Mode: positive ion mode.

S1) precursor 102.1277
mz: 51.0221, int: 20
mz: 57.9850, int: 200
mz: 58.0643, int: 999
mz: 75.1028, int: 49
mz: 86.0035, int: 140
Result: Likely formula C6H15N ([M+H]+, ion C6H16N+). Likely class: Organonitrogen compounds. Confidence 0.97. RT 162 s.
Candidates for C6H15N [M+H]+, with the chance of each: Triethylamine, CCN(CC)CC: 0.38; Dipropylamine, CCCNCCC: 0.11; 1,3-Dimethylbutylamine, CC(C)CC(C)N: 0.09; N,N-dimethylbutylamine, CCCCN(C)C: 0.07; none of these: 0.35
Fragment ions: m/z 58.0643 C3H8N+ (loss of C3H8)

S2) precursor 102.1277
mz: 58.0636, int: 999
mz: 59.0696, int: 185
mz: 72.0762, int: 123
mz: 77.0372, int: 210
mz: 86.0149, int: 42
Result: Likely formula C6H15N ([M+H]+, ion C6H16N+). Confidence 0.98. RT 189 s.
Candidates for C6H15N [M+H]+, with the chance of each: Triethylamine, CCN(CC)CC: 0.38; hexylamine, CCCCCCN: 0.12; 1,3-Dimethylbutylamine, CC(C)CC(C)N: 0.10; none of these: 0.40
Fragment ions: m/z 58.0636 C3H8N+ (loss of C3H8)

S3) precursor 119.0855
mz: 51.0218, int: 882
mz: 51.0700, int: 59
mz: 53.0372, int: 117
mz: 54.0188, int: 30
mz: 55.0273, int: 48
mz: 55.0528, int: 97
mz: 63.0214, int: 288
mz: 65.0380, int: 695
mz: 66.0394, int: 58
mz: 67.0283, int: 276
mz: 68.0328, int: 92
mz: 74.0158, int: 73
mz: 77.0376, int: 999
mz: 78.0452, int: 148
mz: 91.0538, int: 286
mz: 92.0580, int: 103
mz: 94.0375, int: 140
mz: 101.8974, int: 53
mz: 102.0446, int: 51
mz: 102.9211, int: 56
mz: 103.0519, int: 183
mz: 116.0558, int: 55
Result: Composition C9H11+; not identified further. Confidence 0.99. RT 170 s.
Fragment ions: m/z 91.0538 C7H7+ (loss of C2H4); m/z 77.0376 C6H5+ (loss of C3H6); m/z 65.0380 C5H5+ (loss of C4H6); m/z 63.0214 C5H3+ (loss of C4H8); m/z 55.0528 C4H7+ (loss of C5H4); m/z 53.0372 C4H5+ (loss of C5H6); m/z 51.0218 C4H3+ (loss of C5H8)

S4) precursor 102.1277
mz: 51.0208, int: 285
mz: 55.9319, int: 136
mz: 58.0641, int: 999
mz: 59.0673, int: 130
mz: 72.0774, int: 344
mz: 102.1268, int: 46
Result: Likely formula C6H15N ([M+H]+, ion C6H16N+). Likely class: Organonitrogen compounds. Confidence 0.97. RT 166 s.
Candidates for C6H15N [M+H]+, with the chance of each: Triethylamine, CCN(CC)CC: 0.38; hexylamine, CCCCCCN: 0.13; N,N-dimethylbutylamine, CCCCN(C)C: 0.08; none of these: 0.41
Fragment ions: m/z 102.1268 precursor; m/z 58.0641 C3H8N+ (loss of C3H8)

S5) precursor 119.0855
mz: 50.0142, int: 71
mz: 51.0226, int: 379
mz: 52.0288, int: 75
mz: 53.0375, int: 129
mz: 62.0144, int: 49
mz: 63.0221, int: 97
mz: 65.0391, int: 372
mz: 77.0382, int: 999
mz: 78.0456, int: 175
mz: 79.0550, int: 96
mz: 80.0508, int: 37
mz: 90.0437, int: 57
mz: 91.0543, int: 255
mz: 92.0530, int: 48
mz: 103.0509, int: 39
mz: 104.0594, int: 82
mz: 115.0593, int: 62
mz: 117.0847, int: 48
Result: Composition C9H11+; not identified further. Confidence 0.99. RT 168 s.
Fragment ions: m/z 91.0543 C7H7+ (loss of C2H4); m/z 79.0550 C6H7+ (loss of C3H4); m/z 77.0382 C6H5+ (loss of C3H6); m/z 65.0391 C5H5+ (loss of C4H6); m/z 63.0221 C5H3+ (loss of C4H8); m/z 53.0375 C4H5+ (loss of C5H6); m/z 51.0226 C4H3+ (loss of C5H8)

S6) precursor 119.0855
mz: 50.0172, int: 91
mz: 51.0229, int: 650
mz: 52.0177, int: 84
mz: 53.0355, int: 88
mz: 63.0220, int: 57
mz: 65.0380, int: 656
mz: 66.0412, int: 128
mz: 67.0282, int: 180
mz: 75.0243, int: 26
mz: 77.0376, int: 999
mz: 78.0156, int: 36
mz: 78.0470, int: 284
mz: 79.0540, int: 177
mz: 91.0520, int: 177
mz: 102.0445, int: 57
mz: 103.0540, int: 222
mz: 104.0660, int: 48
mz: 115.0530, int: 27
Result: Composition C9H11+; not identified further. Confidence 0.99. RT 170 s.
Fragment ions: m/z 103.0540 C8H7+ (loss of CH4); m/z 79.0540 C6H7+ (loss of C3H4); m/z 77.0376 C6H5+ (loss of C3H6); m/z 65.0380 C5H5+ (loss of C4H6); m/z 63.0220 C5H3+ (loss of C4H8); m/z 51.0229 C4H3+ (loss of C5H8)

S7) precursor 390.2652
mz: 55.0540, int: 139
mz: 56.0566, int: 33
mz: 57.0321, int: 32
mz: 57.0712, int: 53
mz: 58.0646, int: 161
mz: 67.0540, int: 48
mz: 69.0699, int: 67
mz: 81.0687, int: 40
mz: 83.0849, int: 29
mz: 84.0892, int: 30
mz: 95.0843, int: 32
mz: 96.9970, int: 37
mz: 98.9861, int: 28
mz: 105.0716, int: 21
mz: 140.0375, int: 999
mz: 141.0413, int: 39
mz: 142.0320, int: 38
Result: Likely formula C20H39NO4S ([M+H]+, ion C20H40NO4S+). Confidence 0.81. RT 155 s.
Fragment ions: m/z 140.0375 C3H10NO3S+; m/z 69.0699 C5H9+; m/z 67.0540 C5H7+; m/z 58.0646 C3H8N+; m/z 57.0712 C4H9+; m/z 55.0540 C4H7+

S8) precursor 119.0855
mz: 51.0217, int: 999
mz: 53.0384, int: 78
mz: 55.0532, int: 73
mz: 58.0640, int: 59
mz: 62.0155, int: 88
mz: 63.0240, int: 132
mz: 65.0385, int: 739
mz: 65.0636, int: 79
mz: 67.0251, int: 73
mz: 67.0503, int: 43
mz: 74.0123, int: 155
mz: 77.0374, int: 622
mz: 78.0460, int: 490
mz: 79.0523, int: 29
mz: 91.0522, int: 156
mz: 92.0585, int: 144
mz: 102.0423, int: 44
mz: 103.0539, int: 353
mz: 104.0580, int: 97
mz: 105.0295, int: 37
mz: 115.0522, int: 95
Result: Composition C9H11+; not identified further. Confidence 0.99. RT 169 s.
Fragment ions: m/z 103.0539 C8H7+ (loss of CH4); m/z 77.0374 C6H5+ (loss of C3H6); m/z 65.0385 C5H5+ (loss of C4H6); m/z 63.0240 C5H3+ (loss of C4H8); m/z 55.0532 C4H7+ (loss of C5H4); m/z 53.0384 C4H5+ (loss of C5H6); m/z 51.0217 C4H3+ (loss of C5H8)

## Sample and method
Organism listed for the study: Marine sponges, algae and tunicates
Preparation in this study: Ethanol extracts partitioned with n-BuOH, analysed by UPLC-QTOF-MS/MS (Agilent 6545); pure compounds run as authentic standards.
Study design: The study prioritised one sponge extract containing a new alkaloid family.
Material: marine sponge n-BuOH extract
Method: UPLC-QTOF MS/MS, Agilent 6545
Extract: n-BuOH partition of EtOH extract
Study: Marine Specimens Lab
Accession: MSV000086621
